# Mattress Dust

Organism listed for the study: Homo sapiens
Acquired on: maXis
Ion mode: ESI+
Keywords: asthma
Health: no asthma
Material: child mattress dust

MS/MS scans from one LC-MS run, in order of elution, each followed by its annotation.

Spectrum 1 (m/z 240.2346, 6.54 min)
95.085, 67 <C7H11+ (C8H19NO lost)>
109.098, 50
183.174, 189 <C12H23O+ (C3H7N lost)>
184.174, 30
240.232, 1000 <C15H30NO+ (precursor)>
Annotation: Ion formula C15H30NO+; adduct and structure open.

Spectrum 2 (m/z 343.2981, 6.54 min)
109.102, 45 <C8H13+>
183.174, 194 <C12H23O+ (C7H16N2O2 lost)>
240.234, 1000 <C15H30NO+ (C4H9NO2 lost)>
240.740, 72
241.236, 490
Annotation: Ion formula C19H39N2O3+; adduct and structure open. Class: Carboxylic acids and derivatives.

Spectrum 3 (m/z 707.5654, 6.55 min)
126.052, 55
240.230, 69 <C15H30NO+>
262.213, 162
307.270, 157
365.277, 1000
366.280, 214
Annotation: Ion formula C38H76N4NaO6+; adduct and structure open.

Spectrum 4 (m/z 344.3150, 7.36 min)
106.066, 45 <C7H8N+>
107.073, 44
121.090, 49
240.233, 51 <C15H30NO+ (C5H12O2 lost)>
242.249, 45 <C15H32NO+ (C5H10O2 lost)>
276.269, 147 <C19H34N+ (CH8O3 lost)>
278.284, 396 <C19H36N+ (CH6O3 lost)>
288.269, 216
290.283, 162 <C20H36N+ (3 H2O lost)>
291.278, 71
306.279, 297
307.280, 101
308.294, 1000 <C20H38NO+ (2 H2O lost)>
309.297, 244
Annotation: Ion C20H42NO3+, likely [M+H]+ of C20H41NO3; structure open.

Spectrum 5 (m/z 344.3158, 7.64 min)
255.231, 1000 <C16H31O2+ (C4H11NO lost)>
256.234, 174
282.278, 804 <C18H36NO+ (C2H6O2 lost)>
283.282, 198
285.241, 299 <C17H33O3+ (C3H9N lost)>
286.243, 41
326.304, 130 <C20H40NO2+ (H2O lost)>
344.315, 457 <C20H42NO3+ (precursor)>
Annotation: Best ion formula, uncertain: C20H42NO3+.

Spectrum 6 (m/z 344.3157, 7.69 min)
255.232, 1000 <C16H31O2+ (C4H11NO lost)>
256.233, 142
282.278, 208 <C18H36NO+ (C2H6O2 lost)>
285.241, 107 <C17H33O3+ (C3H9N lost)>
326.307, 45 <C20H40NO2+ (H2O lost)>
344.315, 215 <C20H42NO3+ (precursor)>
Annotation: Best ion formula, uncertain: C20H42NO3+.

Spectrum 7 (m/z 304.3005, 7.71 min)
91.055, 262 <C7H7+>
212.237, 1000 <C14H30N+ (C7H8 lost)>
213.239, 168
304.299, 741 <C21H38N+ (precursor)>
Annotation: Benzododecinium, CCCCCCCCCCCC[N+](C)(C)Cc1ccccc1 or a close isomer (C21H38N, [M]+). Class: Benzene and substituted derivatives.
Candidates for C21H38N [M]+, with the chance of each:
  97% Benzododecinium, CCCCCCCCCCCC[N+](C)(C)Cc1ccccc1
  3% something else

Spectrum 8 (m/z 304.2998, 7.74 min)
91.055, 293 <C7H7+>
212.237, 1000 <C14H30N+ (C7H8 lost)>
213.240, 115
304.299, 778 <C21H38N+ (precursor)>
Annotation: Benzododecinium, CCCCCCCCCCCC[N+](C)(C)Cc1ccccc1 or a close isomer (C21H38N, [M]+). Class: Benzene and substituted derivatives.
Candidates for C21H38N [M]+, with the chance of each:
  97% Benzododecinium, CCCCCCCCCCCC[N+](C)(C)Cc1ccccc1
  3% something else

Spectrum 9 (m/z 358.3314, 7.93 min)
269.246, 1000 <C17H33O2+ (C4H11NO lost)>
270.249, 141
296.294, 193 <C19H38NO+ (C2H6O2 lost)>
297.297, 151
299.256, 76 <C18H35O3+ (C3H9N lost)>
358.330, 183 <C21H44NO3+ (precursor)>
Annotation: Ion formula C21H44NO3+; adduct and structure open. Class: Fatty Acyls.

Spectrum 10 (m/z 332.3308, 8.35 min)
91.055, 201 <C7H7+>
240.267, 1000 <C16H34N+ (C7H8 lost)>
241.270, 156
332.330, 983 <C23H42N+ (precursor)>
Annotation: Benzyl-dimethyl-tetradecylammonium, CCCCCCCCCCCCCC[N+](C)(C)Cc1ccccc1 or a close isomer (C23H42N, [M]+). Class: Benzene and substituted derivatives.
Candidates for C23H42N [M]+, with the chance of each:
  97% Benzyl-dimethyl-tetradecylammonium, CCCCCCCCCCCCCC[N+](C)(C)Cc1ccccc1
  3% something else

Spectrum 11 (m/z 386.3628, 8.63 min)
297.279, 1000 <C19H37O2+ (C4H11NO lost)>
298.281, 199
327.289, 156 <C20H39O3+ (C3H9N lost)>
328.290, 40
386.361, 257 <C23H48NO3+ (precursor)>
Annotation: Ion formula C23H48NO3+; adduct and structure open. Class: Fatty Acyls.

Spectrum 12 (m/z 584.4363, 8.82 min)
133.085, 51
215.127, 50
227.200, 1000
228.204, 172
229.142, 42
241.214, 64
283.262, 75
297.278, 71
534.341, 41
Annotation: No confident match or formula.

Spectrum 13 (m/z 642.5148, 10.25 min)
117.091, 60 <C6H13O2+>
133.085, 1000 <C6H13O3+>
134.089, 87
175.098, 71 <C8H15O4+>
177.112, 453 <C8H17O4+>
178.115, 65
211.241, 170 <C15H31+>
221.139, 145 <C10H21O5+>
299.295, 124 <C19H39O2+>
415.254, 187 <C18H39O10+>
606.395, 114
625.487, 217 <C33H69O10+ (NH3 lost)>
626.492, 115
642.515, 143 <C33H72NO10+ (precursor)>
Annotation: Ion C33H72NO10+, likely [M+NH4]+ of C33H68O10; structure open. Class: Organooxygen compounds.
Candidates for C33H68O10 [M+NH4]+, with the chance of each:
  45% CCCCCCCCCCCCCCCOCCOCCOCCOCCOCCOCCOCCOCCOCCO
  55% something else

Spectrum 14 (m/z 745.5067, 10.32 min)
133.087, 12 <C6H13O3+>
309.276, 20
310.281, 18
311.282, 11
745.507, 1000 <C38H74NaO12+ (precursor)>
Annotation: Ion C38H74NaO12+, likely [M+Na]+ of C38H74O12; structure open. This ion alone may not settle the call.

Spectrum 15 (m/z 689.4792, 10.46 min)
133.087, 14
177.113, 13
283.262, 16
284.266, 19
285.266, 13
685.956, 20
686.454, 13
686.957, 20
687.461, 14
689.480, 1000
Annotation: Unknown.

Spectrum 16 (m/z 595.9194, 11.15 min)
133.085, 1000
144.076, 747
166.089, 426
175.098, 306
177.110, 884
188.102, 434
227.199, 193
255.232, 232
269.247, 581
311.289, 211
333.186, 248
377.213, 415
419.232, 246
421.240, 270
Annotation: Unassigned.

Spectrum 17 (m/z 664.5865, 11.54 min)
281.246, 441 <C18H33O2+>
282.251, 106
283.262, 1000 <C18H35O2+>
284.266, 196
307.262, 613 <C20H35O2+>
308.265, 162
309.277, 489 <C20H37O2+>
310.280, 120
311.292, 43 <C20H39O2+>
661.463, 57
664.585, 497 <C41H78NO5+ (precursor)>
Annotation: Best ion formula, uncertain: C41H78NO5+.

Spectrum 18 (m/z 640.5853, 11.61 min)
255.231, 93 <C16H31O2+>
283.263, 1000 <C18H35O2+>
284.266, 169
311.294, 68 <C20H39O2+>
640.586, 173 <C39H78NO5+ (precursor)>
Annotation: Best ion formula, uncertain: C39H78NO5+.

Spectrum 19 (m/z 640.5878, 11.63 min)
255.231, 78 <C16H31O2+>
283.264, 1000 <C18H35O2+>
284.266, 188
311.294, 74 <C20H39O2+>
640.586, 183 <C39H78NO5+ (precursor)>
Annotation: Best ion formula, uncertain: C39H78NO5+.

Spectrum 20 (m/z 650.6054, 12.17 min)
255.231, 56 <C16H31O2+>
269.244, 239 <C17H33O2+>
283.262, 1000 <C18H35O2+>
284.266, 59
295.261, 217 <C19H35O2+>
297.279, 958 <C19H37O2+>
298.281, 164
309.278, 522 <C20H37O2+>
310.280, 214
311.294, 334 <C20H39O2+>
323.292, 65 <C21H39O2+>
650.604, 292 <C41H80NO4+ (precursor)>
Annotation: Ion formula C41H80NO4+; adduct and structure open. This ion alone may not settle the call.

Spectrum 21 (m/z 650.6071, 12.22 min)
269.247, 80 <C17H33O2+>
283.261, 509 <C18H35O2+>
284.265, 63
295.263, 405 <C19H35O2+>
296.264, 51
297.278, 1000 <C19H37O2+>
298.283, 270
309.278, 958 <C20H37O2+>
310.281, 260
311.294, 384 <C20H39O2+>
312.293, 83 <C19H38NO2+>
323.294, 115 <C21H39O2+>
650.609, 704 <C41H80NO4+ (precursor)>
Annotation: Ion formula C41H80NO4+; adduct and structure open. This ion alone may not settle the call.

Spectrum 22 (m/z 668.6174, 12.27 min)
283.262, 1000 <C18H35O2+>
284.266, 179
297.278, 43 <C19H37O2+>
311.294, 806 <C20H39O2+>
312.297, 190
668.617, 373 <C41H82NO5+ (precursor)>
Annotation: Best ion formula, uncertain: C41H82NO5+.

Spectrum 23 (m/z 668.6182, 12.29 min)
283.263, 1000 <C18H35O2+>
284.265, 167
311.294, 797 <C20H39O2+>
312.298, 176
668.617, 269 <C41H82NO5+ (precursor)>
Annotation: Best ion formula, uncertain: C41H82NO5+.

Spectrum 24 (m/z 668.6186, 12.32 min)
283.263, 1000 <C18H35O2+>
284.266, 178
311.294, 804 <C20H39O2+>
312.296, 174
668.618, 214 <C41H82NO5+ (precursor)>
Annotation: Best ion formula, uncertain: C41H82NO5+.
